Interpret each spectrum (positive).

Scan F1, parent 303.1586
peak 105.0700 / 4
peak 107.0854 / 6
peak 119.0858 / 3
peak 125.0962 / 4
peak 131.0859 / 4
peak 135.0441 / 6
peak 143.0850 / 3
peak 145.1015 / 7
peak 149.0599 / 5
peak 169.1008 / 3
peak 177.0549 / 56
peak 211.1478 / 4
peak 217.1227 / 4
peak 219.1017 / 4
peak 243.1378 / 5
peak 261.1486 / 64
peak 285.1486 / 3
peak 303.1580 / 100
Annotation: The ion is C18H23O4+. Confidence 0.99. tR 501 s.
Peak formulas, by exact mass: 105.0700 = C8H9+; 107.0854 = C8H11+; 119.0858 = C9H11+; 125.0962 = C8H13O+; 131.0859 = C10H11+; 135.0441 = C8H7O2+; 143.0850 = C11H11+; 145.1015 = C11H13+; 149.0599 = C9H9O2+; 169.1008 = C13H13+; 177.0549 = C10H9O3+; 211.1478 = C16H19+; 217.1227 = C14H17O2+; 219.1017 = C13H15O3+; 243.1378 = C16H19O2+; 261.1486 = C16H21O3+; 285.1486 = C18H21O3+; 303.1580 = precursor

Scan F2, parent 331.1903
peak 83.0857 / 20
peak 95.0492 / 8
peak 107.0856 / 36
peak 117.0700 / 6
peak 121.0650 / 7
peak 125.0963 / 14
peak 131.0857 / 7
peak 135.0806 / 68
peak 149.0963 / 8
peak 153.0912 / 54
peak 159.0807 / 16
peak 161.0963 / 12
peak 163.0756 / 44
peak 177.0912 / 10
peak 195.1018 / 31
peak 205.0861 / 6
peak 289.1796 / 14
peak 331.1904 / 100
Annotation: The ion is C20H27O4+. Confidence 1.00. tR 502 s.
Peak formulas, by exact mass: 83.0857 = C6H11+; 95.0492 = C6H7O+; 107.0856 = C8H11+; 117.0700 = C9H9+; 121.0650 = C8H9O+; 125.0963 = C8H13O+; 131.0857 = C10H11+; 135.0806 = C9H11O+; 149.0963 = C10H13O+; 153.0912 = C9H13O2+; 159.0807 = C11H11O+; 161.0963 = C11H13O+; 163.0756 = C10H11O2+; 177.0912 = C11H13O2+; 195.1018 = C11H15O3+; 205.0861 = C12H13O3+; 289.1796 = C18H25O3+; 331.1904 = precursor

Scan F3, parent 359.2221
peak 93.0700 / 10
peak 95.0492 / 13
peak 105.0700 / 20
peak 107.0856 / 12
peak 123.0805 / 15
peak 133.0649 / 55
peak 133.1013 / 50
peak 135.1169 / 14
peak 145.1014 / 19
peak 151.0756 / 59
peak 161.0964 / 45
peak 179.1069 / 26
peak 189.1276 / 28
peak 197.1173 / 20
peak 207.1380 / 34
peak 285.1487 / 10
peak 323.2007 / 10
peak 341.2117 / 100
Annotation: The ion is C22H31O4+. Confidence 1.00. tR 502 s.
Peak formulas, by exact mass: 93.0700 = C7H9+; 95.0492 = C6H7O+; 105.0700 = C8H9+; 107.0856 = C8H11+; 123.0805 = C8H11O+; 133.0649 = C9H9O+; 133.1013 = C10H13+; 135.1169 = C10H15+; 145.1014 = C11H13+; 151.0756 = C9H11O2+; 161.0964 = C11H13O+; 179.1069 = C11H15O2+; 189.1276 = C13H17O+; 197.1173 = C11H17O3+; 207.1380 = C13H19O2+; 285.1487 = C18H21O3+; 323.2007 = C22H27O2+; 341.2117 = C22H29O3+

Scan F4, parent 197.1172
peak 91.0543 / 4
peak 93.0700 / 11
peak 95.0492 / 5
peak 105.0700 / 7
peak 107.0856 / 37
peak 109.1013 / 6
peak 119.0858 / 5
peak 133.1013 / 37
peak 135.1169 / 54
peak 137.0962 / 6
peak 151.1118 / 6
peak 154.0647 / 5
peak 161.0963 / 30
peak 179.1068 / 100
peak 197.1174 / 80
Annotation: [M+H]+ of Loliolide (C11H16O3); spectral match. CC1(C)CC(O)CC2(C)OC(=O)C=C12. (Benzofurans) Possibly an in-source product of F3. tR 506 s.
Peak formulas, by exact mass: 91.0543 = C7H7+; 93.0700 = C7H9+; 95.0492 = C6H7O+; 105.0700 = C8H9+; 107.0856 = C8H11+; 109.1013 = C8H13+; 119.0858 = C9H11+; 133.1013 = C10H13+; 135.1169 = C10H15+; 137.0962 = C9H13O+; 151.1118 = C10H15O+; 161.0963 = C11H13O+; 179.1068 = C11H15O2+; 197.1174 = precursor

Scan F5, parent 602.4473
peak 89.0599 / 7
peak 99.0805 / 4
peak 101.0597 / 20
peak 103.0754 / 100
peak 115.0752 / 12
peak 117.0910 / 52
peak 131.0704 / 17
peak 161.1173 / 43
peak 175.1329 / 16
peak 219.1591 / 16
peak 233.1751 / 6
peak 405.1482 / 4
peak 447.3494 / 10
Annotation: Ion C29H64NO11+, likely [M+NH4]+ of C29H60O11; structure open. Confidence 0.98. tR 509 s.
Peak formulas, by exact mass: 89.0599 = C4H9O2+; 99.0805 = C6H11O+; 101.0597 = C5H9O2+; 103.0754 = C5H11O2+; 115.0752 = C6H11O2+; 117.0910 = C6H13O2+; 131.0704 = C6H11O3+; 161.1173 = C8H17O3+; 175.1329 = C9H19O3+; 219.1591 = C11H23O4+; 233.1751 = C12H25O4+

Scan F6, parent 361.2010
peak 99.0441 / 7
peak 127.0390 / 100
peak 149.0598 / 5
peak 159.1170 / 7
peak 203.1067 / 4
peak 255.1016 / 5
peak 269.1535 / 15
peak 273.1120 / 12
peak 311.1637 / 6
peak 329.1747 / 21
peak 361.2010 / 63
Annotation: The ion is C21H29O5+. Confidence 0.98. tR 509 s.
Peak formulas, by exact mass: 99.0441 = C5H7O2+; 127.0390 = C6H7O3+; 149.0598 = C9H9O2+; 159.1170 = C12H15+; 203.1067 = C13H15O2+; 269.1535 = C18H21O2+; 273.1120 = C16H17O4+; 311.1637 = C20H23O3+; 329.1747 = C20H25O4+; 361.2010 = precursor

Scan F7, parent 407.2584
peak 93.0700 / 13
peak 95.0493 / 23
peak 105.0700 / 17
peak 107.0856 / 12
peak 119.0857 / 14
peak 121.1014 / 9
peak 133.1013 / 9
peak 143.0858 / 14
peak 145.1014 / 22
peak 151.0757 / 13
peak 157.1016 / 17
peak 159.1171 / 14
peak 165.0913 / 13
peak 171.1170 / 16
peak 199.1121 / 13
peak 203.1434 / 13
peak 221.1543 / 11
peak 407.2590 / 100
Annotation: Ion formula probably C27H35O3+. Confidence 0.84. tR 511 s.
Peak formulas, by exact mass: 93.0700 = C7H9+; 95.0493 = C6H7O+; 105.0700 = C8H9+; 107.0856 = C8H11+; 119.0857 = C9H11+; 121.1014 = C9H13+; 133.1013 = C10H13+; 143.0858 = C11H11+; 145.1014 = C11H13+; 151.0757 = C9H11O2+; 157.1016 = C12H13+; 159.1171 = C12H15+; 165.0913 = C10H13O2+; 171.1170 = C13H15+; 199.1121 = C14H15O+; 203.1434 = C14H19O+; 221.1543 = C14H21O2+; 407.2590 = precursor

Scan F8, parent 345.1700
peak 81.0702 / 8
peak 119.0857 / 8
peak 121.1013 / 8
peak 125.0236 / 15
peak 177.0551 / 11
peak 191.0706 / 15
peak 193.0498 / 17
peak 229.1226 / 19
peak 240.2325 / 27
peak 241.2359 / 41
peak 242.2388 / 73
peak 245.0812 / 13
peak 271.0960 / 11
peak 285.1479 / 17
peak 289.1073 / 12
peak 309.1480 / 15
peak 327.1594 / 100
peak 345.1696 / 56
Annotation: The ion is C20H25O5+. Confidence 1.00. tR 512 s.
Candidates for C20H24O5 [M+H]+, with the chance of each: CC(=CC=O)C=C1C=C(C2C=C3C(C)(C)CC(O)CC3(C)O2)C(=O)O1: 0.06; CC(=CC=O)C=C1C=C(C=CC23OC2(C)CC(O)CC3(C)C)C(=O)O1: 0.05; not listed: 0.89
Peak formulas, by exact mass: 81.0702 = C6H9+; 119.0857 = C9H11+; 121.1013 = C9H13+; 125.0236 = C6H5O3+; 177.0551 = C10H9O3+; 191.0706 = C11H11O3+; 193.0498 = C10H9O4+; 229.1226 = C15H17O2+; 245.0812 = C14H13O4+; 271.0960 = C16H15O4+; 285.1479 = C18H21O3+; 289.1073 = C16H17O5+; 309.1480 = C20H21O3+; 327.1594 = C20H23O4+; 345.1696 = precursor

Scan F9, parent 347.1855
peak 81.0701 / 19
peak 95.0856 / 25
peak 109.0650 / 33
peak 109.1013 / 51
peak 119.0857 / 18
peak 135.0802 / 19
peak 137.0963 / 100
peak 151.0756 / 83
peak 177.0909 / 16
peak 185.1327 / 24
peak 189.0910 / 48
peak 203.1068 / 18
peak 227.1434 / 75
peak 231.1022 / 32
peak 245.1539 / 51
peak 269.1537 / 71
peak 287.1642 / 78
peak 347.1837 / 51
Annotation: The ion is C20H27O5+. Confidence 0.99. tR 512 s.
Peak formulas, by exact mass: 81.0701 = C6H9+; 95.0856 = C7H11+; 109.0650 = C7H9O+; 109.1013 = C8H13+; 119.0857 = C9H11+; 135.0802 = C9H11O+; 137.0963 = C9H13O+; 151.0756 = C9H11O2+; 177.0909 = C11H13O2+; 185.1327 = C14H17+; 189.0910 = C12H13O2+; 203.1068 = C13H15O2+; 227.1434 = C16H19O+; 231.1022 = C14H15O3+; 245.1539 = C16H21O2+; 269.1537 = C18H21O2+; 287.1642 = C18H23O3+; 347.1837 = precursor

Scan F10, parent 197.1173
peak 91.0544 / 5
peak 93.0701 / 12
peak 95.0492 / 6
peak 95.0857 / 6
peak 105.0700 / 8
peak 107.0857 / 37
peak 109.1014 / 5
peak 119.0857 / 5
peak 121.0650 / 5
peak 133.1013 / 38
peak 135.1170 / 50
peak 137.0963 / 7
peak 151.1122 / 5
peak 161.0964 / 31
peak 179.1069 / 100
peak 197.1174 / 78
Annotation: [M+H]+ of Loliolide (C11H16O3); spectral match. CC1(C)CC(O)CC2(C)OC(=O)C=C12. Class: Benzofurans. tR 512 s.
Peak formulas, by exact mass: 91.0544 = C7H7+; 93.0701 = C7H9+; 95.0492 = C6H7O+; 95.0857 = C7H11+; 105.0700 = C8H9+; 107.0857 = C8H11+; 109.1014 = C8H13+; 119.0857 = C9H11+; 121.0650 = C8H9O+; 133.1013 = C10H13+; 135.1170 = C10H15+; 137.0963 = C9H13O+; 151.1122 = C10H15O+; 161.0964 = C11H13O+; 179.1069 = C11H15O2+; 197.1174 = precursor

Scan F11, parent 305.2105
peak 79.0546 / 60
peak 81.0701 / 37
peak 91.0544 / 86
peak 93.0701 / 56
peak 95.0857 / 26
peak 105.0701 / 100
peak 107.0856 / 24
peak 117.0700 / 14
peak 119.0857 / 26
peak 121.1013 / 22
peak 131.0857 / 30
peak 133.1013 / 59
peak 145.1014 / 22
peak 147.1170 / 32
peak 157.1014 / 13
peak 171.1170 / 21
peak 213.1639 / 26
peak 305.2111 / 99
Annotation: The ion is C19H29O3+. Confidence 0.99. tR 513 s.
Peak formulas, by exact mass: 79.0546 = C6H7+; 81.0701 = C6H9+; 91.0544 = C7H7+; 93.0701 = C7H9+; 95.0857 = C7H11+; 105.0701 = C8H9+; 107.0856 = C8H11+; 117.0700 = C9H9+; 119.0857 = C9H11+; 121.1013 = C9H13+; 131.0857 = C10H11+; 133.1013 = C10H13+; 145.1014 = C11H13+; 147.1170 = C11H15+; 157.1014 = C12H13+; 171.1170 = C13H15+; 213.1639 = C16H21+; 305.2111 = precursor

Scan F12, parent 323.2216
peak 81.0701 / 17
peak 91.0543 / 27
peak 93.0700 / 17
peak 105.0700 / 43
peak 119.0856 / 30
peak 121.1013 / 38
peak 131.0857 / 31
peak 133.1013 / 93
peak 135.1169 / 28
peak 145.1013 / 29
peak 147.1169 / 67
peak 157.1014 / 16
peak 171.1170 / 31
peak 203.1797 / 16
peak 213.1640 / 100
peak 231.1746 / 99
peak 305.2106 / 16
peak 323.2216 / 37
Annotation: The ion is C19H31O4+. Confidence 1.00. tR 514 s.
Peak formulas, by exact mass: 81.0701 = C6H9+; 91.0543 = C7H7+; 93.0700 = C7H9+; 105.0700 = C8H9+; 119.0856 = C9H11+; 121.1013 = C9H13+; 131.0857 = C10H11+; 133.1013 = C10H13+; 135.1169 = C10H15+; 145.1013 = C11H13+; 147.1169 = C11H15+; 157.1014 = C12H13+; 171.1170 = C13H15+; 203.1797 = C15H23+; 213.1640 = C16H21+; 231.1746 = C16H23O+; 305.2106 = C19H29O3+; 323.2216 = precursor

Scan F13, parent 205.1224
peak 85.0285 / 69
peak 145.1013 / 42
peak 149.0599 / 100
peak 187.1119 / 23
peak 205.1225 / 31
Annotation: The ion is C13H17O2+. Confidence 1.00. tR 519 s.
Peak formulas, by exact mass: 85.0285 = C4H5O2+; 145.1013 = C11H13+; 149.0599 = C9H9O2+; 187.1119 = C13H15O+; 205.1225 = precursor

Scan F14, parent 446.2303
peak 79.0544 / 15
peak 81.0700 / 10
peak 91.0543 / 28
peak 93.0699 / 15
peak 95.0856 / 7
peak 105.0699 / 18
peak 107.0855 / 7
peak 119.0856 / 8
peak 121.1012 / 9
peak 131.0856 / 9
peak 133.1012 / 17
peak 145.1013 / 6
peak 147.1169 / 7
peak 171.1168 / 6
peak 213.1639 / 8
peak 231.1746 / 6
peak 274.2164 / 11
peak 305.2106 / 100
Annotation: [M+H]+ of LPE 16:4, C21H36NO7P (rule-based lipid annotation). tR 520 s.
Peak formulas, by exact mass: 79.0544 = C6H7+; 81.0700 = C6H9+; 91.0543 = C7H7+; 93.0699 = C7H9+; 95.0856 = C7H11+; 105.0699 = C8H9+; 107.0855 = C8H11+; 119.0856 = C9H11+; 121.1012 = C9H13+; 131.0856 = C10H11+; 133.1012 = C10H13+; 145.1013 = C11H13+; 147.1169 = C11H15+; 171.1168 = C13H15+; 213.1639 = C16H21+; 231.1746 = C16H23O+; 274.2164 = C18H28NO+; 305.2106 = C19H29O3+

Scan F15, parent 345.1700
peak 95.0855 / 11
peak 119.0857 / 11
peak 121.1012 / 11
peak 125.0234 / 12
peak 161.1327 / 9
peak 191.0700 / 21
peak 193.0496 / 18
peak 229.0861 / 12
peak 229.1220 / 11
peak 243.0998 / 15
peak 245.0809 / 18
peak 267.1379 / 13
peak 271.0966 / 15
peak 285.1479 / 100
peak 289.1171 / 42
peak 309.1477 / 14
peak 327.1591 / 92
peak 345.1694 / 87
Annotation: The ion is C20H25O5+. Confidence 1.00. tR 522 s.
Peak formulas, by exact mass: 95.0855 = C7H11+; 119.0857 = C9H11+; 121.1012 = C9H13+; 125.0234 = C6H5O3+; 161.1327 = C12H17+; 191.0700 = C11H11O3+; 193.0496 = C10H9O4+; 229.0861 = C14H13O3+; 229.1220 = C15H17O2+; 245.0809 = C14H13O4+; 267.1379 = C18H19O2+; 271.0966 = C16H15O4+; 285.1479 = C18H21O3+; 309.1477 = C20H21O3+; 327.1591 = C20H23O4+; 345.1694 = precursor

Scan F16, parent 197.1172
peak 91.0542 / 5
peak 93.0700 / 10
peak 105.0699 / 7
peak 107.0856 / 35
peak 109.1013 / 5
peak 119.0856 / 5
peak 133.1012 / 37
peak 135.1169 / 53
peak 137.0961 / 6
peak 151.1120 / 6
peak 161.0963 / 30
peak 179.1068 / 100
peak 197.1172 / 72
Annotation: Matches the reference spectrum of Loliolide. Formula C11H16O3, ion [M+H]+, structure CC1(C)CC(O)CC2(C)OC(=O)C=C12. tR 522 s.
Peak formulas, by exact mass: 91.0542 = C7H7+; 93.0700 = C7H9+; 105.0699 = C8H9+; 107.0856 = C8H11+; 109.1013 = C8H13+; 119.0856 = C9H11+; 133.1012 = C10H13+; 135.1169 = C10H15+; 137.0961 = C9H13O+; 151.1120 = C10H15O+; 161.0963 = C11H13O+; 179.1068 = C11H15O2+; 197.1172 = precursor

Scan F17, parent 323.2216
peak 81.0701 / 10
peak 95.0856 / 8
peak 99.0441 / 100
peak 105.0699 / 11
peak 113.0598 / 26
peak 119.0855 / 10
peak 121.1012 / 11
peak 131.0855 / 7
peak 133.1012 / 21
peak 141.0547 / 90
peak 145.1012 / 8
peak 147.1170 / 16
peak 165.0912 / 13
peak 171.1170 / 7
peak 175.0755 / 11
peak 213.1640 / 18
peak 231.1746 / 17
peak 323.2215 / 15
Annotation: The ion is C19H31O4+. Confidence 0.98. tR 523 s.
Peak formulas, by exact mass: 81.0701 = C6H9+; 95.0856 = C7H11+; 99.0441 = C5H7O2+; 105.0699 = C8H9+; 113.0598 = C6H9O2+; 119.0855 = C9H11+; 121.1012 = C9H13+; 131.0855 = C10H11+; 133.1012 = C10H13+; 141.0547 = C7H9O3+; 145.1012 = C11H13+; 147.1170 = C11H15+; 165.0912 = C10H13O2+; 171.1170 = C13H15+; 175.0755 = C11H11O2+; 213.1640 = C16H21+; 231.1746 = C16H23O+; 323.2215 = precursor

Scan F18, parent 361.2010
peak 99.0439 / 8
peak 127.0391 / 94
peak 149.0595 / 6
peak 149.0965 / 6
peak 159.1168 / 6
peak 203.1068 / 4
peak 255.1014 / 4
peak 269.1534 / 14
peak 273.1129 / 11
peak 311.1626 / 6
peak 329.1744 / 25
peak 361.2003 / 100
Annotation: The ion is C21H29O5+. Confidence 1.00. tR 526 s.
Peak formulas, by exact mass: 99.0439 = C5H7O2+; 127.0391 = C6H7O3+; 149.0595 = C9H9O2+; 149.0965 = C10H13O+; 159.1168 = C12H15+; 203.1068 = C13H15O2+; 269.1534 = C18H21O2+; 273.1129 = C16H17O4+; 329.1744 = C20H25O4+; 361.2003 = precursor

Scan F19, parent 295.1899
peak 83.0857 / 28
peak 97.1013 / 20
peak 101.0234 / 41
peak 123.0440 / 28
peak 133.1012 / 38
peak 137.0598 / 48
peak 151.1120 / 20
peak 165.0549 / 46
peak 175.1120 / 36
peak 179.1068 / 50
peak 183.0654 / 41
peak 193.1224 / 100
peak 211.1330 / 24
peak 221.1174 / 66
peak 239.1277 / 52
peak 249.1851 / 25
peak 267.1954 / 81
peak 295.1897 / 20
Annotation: The ion is C17H27O4+. Confidence 0.99. tR 528 s.
Peak formulas, by exact mass: 83.0857 = C6H11+; 97.1013 = C7H13+; 101.0234 = C4H5O3+; 123.0440 = C7H7O2+; 133.1012 = C10H13+; 137.0598 = C8H9O2+; 151.1120 = C10H15O+; 165.0549 = C9H9O3+; 175.1120 = C12H15O+; 179.1068 = C11H15O2+; 183.0654 = C9H11O4+; 193.1224 = C12H17O2+; 211.1330 = C12H19O3+; 221.1174 = C13H17O3+; 239.1277 = C13H19O4+; 249.1851 = C16H25O2+; 267.1954 = C16H27O3+; 295.1897 = precursor

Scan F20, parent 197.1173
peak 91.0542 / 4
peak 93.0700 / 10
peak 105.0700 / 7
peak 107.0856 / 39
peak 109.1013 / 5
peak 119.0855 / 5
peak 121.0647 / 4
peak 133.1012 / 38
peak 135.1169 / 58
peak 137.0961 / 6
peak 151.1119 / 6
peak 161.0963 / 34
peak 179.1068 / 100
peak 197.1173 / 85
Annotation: Neutral formula C11H16O3 ([M+H]+); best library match Loliolide, SMILES C1(O)CC(C)(C)C2=CC(=O)OC2(C)C1. Class: Benzofurans. tR 529 s.
Peak formulas, by exact mass: 91.0542 = C7H7+; 93.0700 = C7H9+; 105.0700 = C8H9+; 107.0856 = C8H11+; 109.1013 = C8H13+; 119.0855 = C9H11+; 121.0647 = C8H9O+; 133.1012 = C10H13+; 135.1169 = C10H15+; 137.0961 = C9H13O+; 151.1119 = C10H15O+; 161.0963 = C11H13O+; 179.1068 = C11H15O2+; 197.1173 = precursor

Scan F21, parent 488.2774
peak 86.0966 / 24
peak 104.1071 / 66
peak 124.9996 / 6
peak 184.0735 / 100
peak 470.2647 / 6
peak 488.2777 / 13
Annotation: Fragments are those of a lysophosphatidylcholine. Mass fits LPC 16:4, C24H42NO7P, as [M+H]+. The chain is known only by its carbons and double bonds. tR 530 s.
Peak formulas, by exact mass: 86.0966 = C5H12N+; 104.1071 = C5H14NO+; 124.9996 = C2H6O4P+; 184.0735 = C5H15NO4P+; 488.2777 = precursor

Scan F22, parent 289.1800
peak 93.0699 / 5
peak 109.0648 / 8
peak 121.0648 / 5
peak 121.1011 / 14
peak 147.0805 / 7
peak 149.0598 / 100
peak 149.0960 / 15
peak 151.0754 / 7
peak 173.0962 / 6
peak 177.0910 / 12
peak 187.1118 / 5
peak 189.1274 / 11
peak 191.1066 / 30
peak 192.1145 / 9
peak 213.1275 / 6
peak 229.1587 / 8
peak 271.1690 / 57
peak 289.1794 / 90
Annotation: The ion is C18H25O3+. Confidence 1.00. tR 539 s.
Peak formulas, by exact mass: 93.0699 = C7H9+; 109.0648 = C7H9O+; 121.0648 = C8H9O+; 121.1011 = C9H13+; 147.0805 = C10H11O+; 149.0598 = C9H9O2+; 149.0960 = C10H13O+; 151.0754 = C9H11O2+; 173.0962 = C12H13O+; 177.0910 = C11H13O2+; 187.1118 = C13H15O+; 189.1274 = C13H17O+; 191.1066 = C12H15O2+; 213.1275 = C15H17O+; 229.1587 = C16H21O+; 271.1690 = C18H23O2+; 289.1794 = precursor

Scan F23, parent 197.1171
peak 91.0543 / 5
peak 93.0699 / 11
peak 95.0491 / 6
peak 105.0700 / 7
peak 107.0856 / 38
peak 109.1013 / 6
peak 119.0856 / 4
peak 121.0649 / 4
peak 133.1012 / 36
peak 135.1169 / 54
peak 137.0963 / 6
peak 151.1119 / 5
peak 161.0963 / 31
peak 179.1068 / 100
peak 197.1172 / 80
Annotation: Loliolide, C11H16O3, [M+H]+, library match (level 2). SMILES CC1(C)CC(O)CC2(C)OC(=O)C=C12 No standard was run, so an isomer is possible. (Organoheterocyclic compounds > Benzofurans). tR 541 s.
Peak formulas, by exact mass: 91.0543 = C7H7+; 93.0699 = C7H9+; 95.0491 = C6H7O+; 105.0700 = C8H9+; 107.0856 = C8H11+; 109.1013 = C8H13+; 119.0856 = C9H11+; 121.0649 = C8H9O+; 133.1012 = C10H13+; 135.1169 = C10H15+; 137.0963 = C9H13O+; 151.1119 = C10H15O+; 161.0963 = C11H13O+; 179.1068 = C11H15O2+; 197.1172 = precursor

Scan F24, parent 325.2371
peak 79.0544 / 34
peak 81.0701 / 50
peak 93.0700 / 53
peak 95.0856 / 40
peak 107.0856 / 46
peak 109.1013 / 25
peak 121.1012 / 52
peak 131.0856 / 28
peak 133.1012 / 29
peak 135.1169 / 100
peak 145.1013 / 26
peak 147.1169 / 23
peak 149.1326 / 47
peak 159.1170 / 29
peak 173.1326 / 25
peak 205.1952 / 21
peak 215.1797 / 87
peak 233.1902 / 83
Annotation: The ion is C19H33O4+. Confidence 1.00. tR 544 s.
Peak formulas, by exact mass: 79.0544 = C6H7+; 81.0701 = C6H9+; 93.0700 = C7H9+; 95.0856 = C7H11+; 107.0856 = C8H11+; 109.1013 = C8H13+; 121.1012 = C9H13+; 131.0856 = C10H11+; 133.1012 = C10H13+; 135.1169 = C10H15+; 145.1013 = C11H13+; 147.1169 = C11H15+; 149.1326 = C11H17+; 159.1170 = C12H15+; 173.1326 = C13H17+; 205.1952 = C15H25+; 215.1797 = C16H23+; 233.1902 = C16H25O+

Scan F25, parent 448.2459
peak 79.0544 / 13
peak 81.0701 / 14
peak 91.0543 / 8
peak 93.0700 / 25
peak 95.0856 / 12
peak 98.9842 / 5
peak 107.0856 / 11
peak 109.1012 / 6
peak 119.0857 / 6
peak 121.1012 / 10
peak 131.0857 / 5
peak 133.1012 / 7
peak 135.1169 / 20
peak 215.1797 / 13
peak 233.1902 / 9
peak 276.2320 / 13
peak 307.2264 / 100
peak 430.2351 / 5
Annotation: LPE 16:3, C21H38NO7P, [M+H]+; lysophosphatidylethanolamine by its class-specific fragments. tR 548 s.
Peak formulas, by exact mass: 79.0544 = C6H7+; 81.0701 = C6H9+; 91.0543 = C7H7+; 93.0700 = C7H9+; 95.0856 = C7H11+; 98.9842 = H4O4P+; 107.0856 = C8H11+; 109.1012 = C8H13+; 119.0857 = C9H11+; 121.1012 = C9H13+; 131.0857 = C10H11+; 133.1012 = C10H13+; 135.1169 = C10H15+; 215.1797 = C16H23+; 233.1902 = C16H25O+; 276.2320 = C18H30NO+; 307.2264 = C19H31O3+; 430.2351 = C21H37NO6P+

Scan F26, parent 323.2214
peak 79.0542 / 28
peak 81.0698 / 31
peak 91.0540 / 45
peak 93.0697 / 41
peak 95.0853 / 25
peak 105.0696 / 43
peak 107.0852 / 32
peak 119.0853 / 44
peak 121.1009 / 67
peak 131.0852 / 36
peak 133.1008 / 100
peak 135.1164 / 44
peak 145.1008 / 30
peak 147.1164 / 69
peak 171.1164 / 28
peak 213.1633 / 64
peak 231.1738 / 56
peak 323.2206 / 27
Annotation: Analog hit: Dihydrotestosterone | CC12CCC3C(CCC4CC(=O)CCC43C)C1CCC2O | [M+H]+ | delta +31.9898 | +O2. 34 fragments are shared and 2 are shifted. Formula C19H30O4, [M+H]+. The link is tentative. tR 549 s.
Peak formulas, by exact mass: 79.0542 = C6H7+; 81.0698 = C6H9+; 91.0540 = C7H7+; 93.0697 = C7H9+; 95.0853 = C7H11+; 105.0696 = C8H9+; 107.0852 = C8H11+; 119.0853 = C9H11+; 121.1009 = C9H13+; 131.0852 = C10H11+; 133.1008 = C10H13+; 135.1164 = C10H15+; 145.1008 = C11H13+; 147.1164 = C11H15+; 171.1164 = C13H15+; 213.1633 = C16H21+; 323.2206 = precursor

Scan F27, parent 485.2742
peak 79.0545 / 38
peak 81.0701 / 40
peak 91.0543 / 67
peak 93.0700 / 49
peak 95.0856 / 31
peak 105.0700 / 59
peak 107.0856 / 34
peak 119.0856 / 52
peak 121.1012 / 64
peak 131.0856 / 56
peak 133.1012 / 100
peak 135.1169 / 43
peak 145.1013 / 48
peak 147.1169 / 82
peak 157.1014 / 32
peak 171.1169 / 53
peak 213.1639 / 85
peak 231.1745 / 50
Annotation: The ion is C25H41O9+. Confidence 0.97. tR 551 s.
Peak formulas, by exact mass: 79.0545 = C6H7+; 81.0701 = C6H9+; 91.0543 = C7H7+; 93.0700 = C7H9+; 95.0856 = C7H11+; 105.0700 = C8H9+; 107.0856 = C8H11+; 119.0856 = C9H11+; 121.1012 = C9H13+; 131.0856 = C10H11+; 133.1012 = C10H13+; 135.1169 = C10H15+; 145.1013 = C11H13+; 147.1169 = C11H15+; 157.1014 = C12H13+; 171.1169 = C13H15+; 213.1639 = C16H21+; 231.1745 = C16H23O+

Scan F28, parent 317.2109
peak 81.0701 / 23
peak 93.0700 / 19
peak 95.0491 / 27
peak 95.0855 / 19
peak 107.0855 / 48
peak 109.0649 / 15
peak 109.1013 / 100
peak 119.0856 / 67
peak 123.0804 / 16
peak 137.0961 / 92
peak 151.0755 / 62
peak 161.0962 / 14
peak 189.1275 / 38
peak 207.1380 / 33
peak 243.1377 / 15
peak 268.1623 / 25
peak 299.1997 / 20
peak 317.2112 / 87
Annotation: The ion is C20H29O3+. Confidence 1.00. tR 554 s.
Peak formulas, by exact mass: 81.0701 = C6H9+; 93.0700 = C7H9+; 95.0491 = C6H7O+; 95.0855 = C7H11+; 107.0855 = C8H11+; 109.0649 = C7H9O+; 109.1013 = C8H13+; 119.0856 = C9H11+; 123.0804 = C8H11O+; 137.0961 = C9H13O+; 151.0755 = C9H11O2+; 161.0962 = C11H13O+; 189.1275 = C13H17O+; 207.1380 = C13H19O2+; 243.1377 = C16H19O2+; 317.2112 = precursor

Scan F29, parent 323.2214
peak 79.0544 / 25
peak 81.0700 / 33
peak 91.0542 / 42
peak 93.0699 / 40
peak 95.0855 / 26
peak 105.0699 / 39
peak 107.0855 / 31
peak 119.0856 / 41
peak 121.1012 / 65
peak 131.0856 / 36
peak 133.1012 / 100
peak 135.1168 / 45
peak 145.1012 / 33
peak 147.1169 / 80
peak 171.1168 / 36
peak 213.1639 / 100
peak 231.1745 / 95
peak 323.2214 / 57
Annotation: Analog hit: Dihydrotestosterone | CC12CCC3C(CCC4CC(=O)CCC43C)C1CCC2O | [M+H]+ | delta +31.9898 | +O2. (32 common, 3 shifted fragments) Ion C19H31O4+, neutral C19H30O4. The formula is firmer than the structure. tR 555 s.
Peak formulas, by exact mass: 79.0544 = C6H7+; 81.0700 = C6H9+; 91.0542 = C7H7+; 93.0699 = C7H9+; 95.0855 = C7H11+; 105.0699 = C8H9+; 107.0855 = C8H11+; 119.0856 = C9H11+; 121.1012 = C9H13+; 131.0856 = C10H11+; 133.1012 = C10H13+; 135.1168 = C10H15+; 145.1012 = C11H13+; 147.1169 = C11H15+; 171.1168 = C13H15+; 213.1639 = C16H21+; 323.2214 = precursor

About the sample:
Sample origin: Pseudo-nitzschia hasleana
Instrument: Q-Exactive
Study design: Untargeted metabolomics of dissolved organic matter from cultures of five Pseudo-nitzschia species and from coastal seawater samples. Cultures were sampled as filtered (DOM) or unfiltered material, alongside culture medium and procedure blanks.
Sample: extract: unfiltered; material: culture dissolved organic matter
Project: Pseudonitzschia Metabolomes
Tags: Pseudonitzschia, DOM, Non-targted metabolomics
